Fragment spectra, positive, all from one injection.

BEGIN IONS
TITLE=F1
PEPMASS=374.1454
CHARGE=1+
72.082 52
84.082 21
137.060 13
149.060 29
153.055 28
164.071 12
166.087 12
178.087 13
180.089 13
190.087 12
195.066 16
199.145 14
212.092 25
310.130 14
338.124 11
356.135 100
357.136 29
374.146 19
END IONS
The ion is C16H24NO9+. Retention 84 s.
Annotated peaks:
- 374.146 precursor
- 356.135 C16H22NO8+
- 310.130 C15H20NO6+
- 212.092 C10H14NO4+
- 195.066 C10H11O4+
- 190.087 C11H12NO2+
- 180.089 C6H14NO5+
- 178.087 C10H12NO2+
- 166.087 C9H12NO2+
- 164.071 C9H10NO2+
- 153.055 C8H9O3+
- 149.060 C9H9O2+
- 137.060 C8H9O2+
- 84.082 C5H10N+
- 72.082 C4H10N+

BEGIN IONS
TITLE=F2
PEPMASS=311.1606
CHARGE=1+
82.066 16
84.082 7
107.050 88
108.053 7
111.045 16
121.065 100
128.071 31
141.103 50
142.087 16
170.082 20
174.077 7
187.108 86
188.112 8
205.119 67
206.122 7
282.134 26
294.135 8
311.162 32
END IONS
Ion formula probably C15H23N2O5+. Retention 86 s.
Annotated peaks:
- 311.162 precursor
- 294.135 C15H20NO5+
- 282.134 C14H20NO5+
- 205.119 C8H17N2O4+
- 187.108 C8H15N2O3+
- 174.077 C7H12NO4+
- 170.082 C8H12NO3+
- 142.087 C7H12NO2+
- 141.103 C7H13N2O+
- 128.071 C6H10NO2+
- 121.065 C8H9O+
- 111.045 C6H7O2+
- 107.050 C7H7O+
- 84.082 C5H10N+
- 82.066 C5H8N+

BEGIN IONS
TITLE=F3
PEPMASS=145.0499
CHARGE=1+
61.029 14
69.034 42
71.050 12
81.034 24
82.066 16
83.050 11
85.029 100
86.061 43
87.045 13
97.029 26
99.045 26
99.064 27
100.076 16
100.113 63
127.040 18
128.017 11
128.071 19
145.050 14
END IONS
The ion is C6H9O4+. Retention 89 s.
Annotated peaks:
- 145.050 precursor
- 127.040 C6H7O3+
- 99.045 C5H7O2+
- 97.029 C5H5O2+
- 87.045 C4H7O2+
- 85.029 C4H5O2+
- 83.050 C5H7O+
- 81.034 C5H5O+
- 71.050 C4H7O+
- 69.034 C4H5O+
- 61.029 C2H5O2+

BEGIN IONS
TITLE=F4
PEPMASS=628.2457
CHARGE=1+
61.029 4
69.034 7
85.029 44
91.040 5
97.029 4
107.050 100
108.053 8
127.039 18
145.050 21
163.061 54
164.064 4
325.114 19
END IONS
C25H42NO17+; most likely C25H38O17 as [M+NH4]+. No structure assigned. Likely class: Organooxygen compounds. Retention 86 s.
Annotated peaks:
- 325.114 C12H21O10+
- 163.061 C6H11O5+
- 145.050 C6H9O4+
- 127.039 C6H7O3+
- 107.050 C7H7O+
- 97.029 C5H5O2+
- 91.040 C3H7O3+
- 85.029 C4H5O2+
- 69.034 C4H5O+

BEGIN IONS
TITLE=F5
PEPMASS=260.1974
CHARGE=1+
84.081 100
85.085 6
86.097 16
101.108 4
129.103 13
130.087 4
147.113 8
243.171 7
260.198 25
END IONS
Neutral formula C12H25N3O3 ([M+H]+); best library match H-Lys-Leu-OH, SMILES CC(C)CC(NC(=O)C(N)CCCCN)C(=O)O. The spectrum does not separate it from Lysyl-Isoleucine (CCC(C)C(NC(=O)C(N)CCCCN)C(=O)O). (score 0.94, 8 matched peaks). Retention 86 s.
Annotated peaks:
- 260.198 precursor
- 243.171 C12H23N2O3+
- 147.113 C6H15N2O2+
- 130.087 C6H12NO2+
- 129.103 C6H13N2O+
- 101.108 C5H13N2+
- 86.097 C5H12N+
- 84.081 C5H10N+

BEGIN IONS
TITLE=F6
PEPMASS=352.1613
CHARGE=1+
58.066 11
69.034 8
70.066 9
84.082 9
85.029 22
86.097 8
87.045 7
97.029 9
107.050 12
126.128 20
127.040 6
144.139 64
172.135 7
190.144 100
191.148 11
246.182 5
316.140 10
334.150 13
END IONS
Ion formula probably C14H26NO9+. Retention 91 s.
Annotated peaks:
- 316.140 C14H22NO7+
- 190.144 C9H20NO3+
- 172.135 C9H18NO2+
- 144.139 C8H18NO+
- 127.040 C6H7O3+
- 126.128 C8H16N+
- 107.050 C7H7O+
- 97.029 C5H5O2+
- 87.045 C4H7O2+
- 86.097 C5H12N+
- 85.029 C4H5O2+
- 84.082 C5H10N+
- 70.066 C4H8N+
- 69.034 C4H5O+
- 58.066 C3H8N+

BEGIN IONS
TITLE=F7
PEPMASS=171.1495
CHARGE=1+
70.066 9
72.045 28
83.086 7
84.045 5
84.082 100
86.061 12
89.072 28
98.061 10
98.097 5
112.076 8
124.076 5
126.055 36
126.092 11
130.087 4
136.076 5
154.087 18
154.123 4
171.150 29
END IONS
C9H19N2O+; most likely C9H18N2O as [M+H]+. No structure assigned. Retention 87 s.
Annotated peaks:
- 171.150 precursor
- 126.092 C7H12NO+
- 112.076 C6H10NO+
- 98.097 C6H12N+
- 98.061 C5H8NO+
- 89.072 C3H9N2O+
- 86.061 C4H8NO+
- 84.082 C5H10N+
- 84.045 C4H6NO+
- 83.086 C6H11+
- 72.045 C3H6NO+
- 70.066 C4H8N+

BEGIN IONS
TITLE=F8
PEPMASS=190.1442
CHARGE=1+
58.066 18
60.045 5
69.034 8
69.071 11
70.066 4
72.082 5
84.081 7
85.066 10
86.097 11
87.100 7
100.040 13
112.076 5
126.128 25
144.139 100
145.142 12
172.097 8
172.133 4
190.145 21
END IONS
The ion is C9H20NO3+. Likely class: Carboxylic acids and derivatives. May be an in-source fragment of F6. Retention 93 s.
Annotated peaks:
- 190.145 precursor
- 172.133 C9H18NO2+
- 144.139 C8H18NO+
- 126.128 C8H16N+
- 112.076 C6H10NO+
- 100.040 C4H6NO2+
- 86.097 C5H12N+
- 85.066 C5H9O+
- 84.081 C5H10N+
- 72.082 C4H10N+
- 70.066 C4H8N+
- 69.071 C5H9+
- 69.034 C4H5O+
- 60.045 C2H6NO+
- 58.066 C3H8N+

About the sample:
Source: Cyrtopodium glutiniferum
MS platform: Q Exactive Plus
Preparation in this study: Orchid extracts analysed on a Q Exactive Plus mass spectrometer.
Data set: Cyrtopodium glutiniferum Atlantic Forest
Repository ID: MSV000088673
